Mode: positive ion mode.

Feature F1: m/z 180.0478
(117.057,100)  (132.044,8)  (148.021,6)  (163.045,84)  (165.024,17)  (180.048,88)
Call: Ion C9H10NOS+, likely [M+H]+ of C9H9NOS; structure open. Class: Indoles and derivatives. Confidence 0.99. Elutes at 2.4 min.
Possible structures for C9H9NOS [M+H]+ (probability): 3-methylsulfinyl-1H-indole, CS(=O)c1c[nH]c2ccccc12 (0.20); something else (0.80)
Peak assignments: 117.057 C8H7N+•; 132.044 C8H6NO+; 148.021 C8H6NS+; 163.045 C9H9NS+•; 165.024 C8H7NOS+•; 180.048 C9H10NOS+ (precursor)

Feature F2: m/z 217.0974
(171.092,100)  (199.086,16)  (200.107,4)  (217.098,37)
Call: Ion C12H13N2O2+, likely [M+H]+ of C12H12N2O2; structure open. Confidence 0.91. Elutes at 2.5 min.
Peak assignments: 171.092 C11H11N2+; 199.086 C12H11N2O+; 217.098 C12H13N2O2+ (precursor)

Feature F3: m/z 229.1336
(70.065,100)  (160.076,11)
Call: Ion C14H17N2O+, likely [M+H]+ of C14H16N2O; structure open. Confidence 0.96. Elutes at 2.5 min.
Peak assignments: 70.065 C4H8N+; 160.076 C10H10NO+

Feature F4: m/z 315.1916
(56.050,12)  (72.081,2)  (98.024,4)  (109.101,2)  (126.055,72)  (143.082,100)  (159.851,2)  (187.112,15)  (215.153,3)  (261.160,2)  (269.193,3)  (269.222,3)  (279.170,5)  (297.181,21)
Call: Tentative composition C15H27N2O5+. This ion alone may not settle the call. Confidence 0.53. Elutes at 2.5 min.
Peak assignments: 56.050 C3H6N+; 126.055 C6H8NO2+; 143.082 C6H11N2O2+; 187.112 C13H15O+; 279.170 C15H23N2O3+; 297.181 C15H25N2O4+

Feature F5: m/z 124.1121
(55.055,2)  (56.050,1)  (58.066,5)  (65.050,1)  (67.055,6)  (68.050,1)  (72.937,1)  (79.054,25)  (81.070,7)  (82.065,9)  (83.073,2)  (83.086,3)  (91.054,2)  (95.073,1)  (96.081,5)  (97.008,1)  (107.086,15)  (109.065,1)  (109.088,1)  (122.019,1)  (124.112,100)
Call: Composition C8H14N+; not identified further. Confidence 0.95. Elutes at 2.6 min.
Peak assignments: 55.055 C4H7+; 56.050 C3H6N+; 58.066 C3H8N+; 67.055 C5H7+; 68.050 C4H6N+; 79.054 C6H7+; 81.070 C6H9+; 82.065 C5H8N+; 83.086 C6H11+; 96.081 C6H10N+; 107.086 C8H11+; 124.112 C8H14N+ (precursor)

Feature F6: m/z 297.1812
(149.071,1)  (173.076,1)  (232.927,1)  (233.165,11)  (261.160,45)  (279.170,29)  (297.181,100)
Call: Tentative composition C15H25N2O4+. This ion alone may not settle the call. Confidence 0.69. Elutes at 2.7 min.
Peak assignments: 233.165 C14H21N2O+; 261.160 C15H21N2O2+; 279.170 C15H23N2O3+; 297.181 C15H25N2O4+ (precursor)

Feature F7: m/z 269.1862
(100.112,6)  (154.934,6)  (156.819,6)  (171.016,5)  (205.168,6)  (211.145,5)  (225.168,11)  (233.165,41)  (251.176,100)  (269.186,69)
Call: Composition C14H25N2O3+; not identified further. Confidence 0.96. Elutes at 2.7 min.
Peak assignments: 100.112 C6H14N+; 211.145 C11H19N2O2+; 233.165 C14H21N2O+; 251.176 C14H23N2O2+; 269.186 C14H25N2O3+ (precursor)

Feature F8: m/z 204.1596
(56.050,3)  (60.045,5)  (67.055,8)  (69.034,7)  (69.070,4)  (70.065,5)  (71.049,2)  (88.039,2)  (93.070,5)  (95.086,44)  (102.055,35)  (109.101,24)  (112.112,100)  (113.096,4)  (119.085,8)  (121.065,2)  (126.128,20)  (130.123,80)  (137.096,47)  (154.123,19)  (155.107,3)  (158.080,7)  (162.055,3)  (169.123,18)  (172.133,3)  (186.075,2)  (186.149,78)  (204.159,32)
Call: Composition C10H22NO3+; not identified further. Confidence 1.00. Elutes at 2.7 min.
Peak assignments: 60.045 C2H6NO+; 67.055 C5H7+; 69.034 C4H5O+; 69.070 C5H9+; 70.065 C4H8N+; 93.070 C7H9+; 95.086 C7H11+; 102.055 C4H8NO2+; 109.101 C8H13+; 112.112 C7H14N+; 119.085 C9H11+; 126.128 C8H16N+; 130.123 C7H16NO+; 137.096 C9H13O+; 154.123 C9H16NO+; 169.123 C10H17O2+; 186.149 C10H20NO2+; 204.159 C10H22NO3+ (precursor)

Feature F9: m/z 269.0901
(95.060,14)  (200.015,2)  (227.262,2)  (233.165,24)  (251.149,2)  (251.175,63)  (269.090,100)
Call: Unknown. Elutes at 2.8 min.

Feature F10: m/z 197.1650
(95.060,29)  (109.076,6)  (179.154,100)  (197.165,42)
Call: Composition C11H21N2O+; not identified further. Confidence 1.00. Elutes at 2.8 min.
Peak assignments: 95.060 C5H7N2+; 109.076 C6H9N2+; 179.154 C11H19N2+; 197.165 C11H21N2O+ (precursor)

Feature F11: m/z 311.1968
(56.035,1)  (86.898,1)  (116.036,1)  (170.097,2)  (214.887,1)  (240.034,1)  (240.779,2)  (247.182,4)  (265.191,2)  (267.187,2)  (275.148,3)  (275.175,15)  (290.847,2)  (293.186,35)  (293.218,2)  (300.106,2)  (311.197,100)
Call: Composition C16H27N2O4+; not identified further. Confidence 0.99. Elutes at 2.8 min.
Peak assignments: 170.097 C12H12N+; 265.191 C15H25N2O2+; 275.175 C16H23N2O2+; 293.186 C16H25N2O3+; 311.197 C16H27N2O4+ (precursor)

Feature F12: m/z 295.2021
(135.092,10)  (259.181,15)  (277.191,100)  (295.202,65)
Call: Tentative composition C16H27N2O3+. Confidence 0.59. Elutes at 2.9 min.
Peak assignments: 135.092 C8H11N2+; 259.181 C16H23N2O+; 277.191 C16H25N2O2+; 295.202 C16H27N2O3+ (precursor)

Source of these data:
Source given for the study: environmental samples
Mass spectrometer: Q Exactive
Sample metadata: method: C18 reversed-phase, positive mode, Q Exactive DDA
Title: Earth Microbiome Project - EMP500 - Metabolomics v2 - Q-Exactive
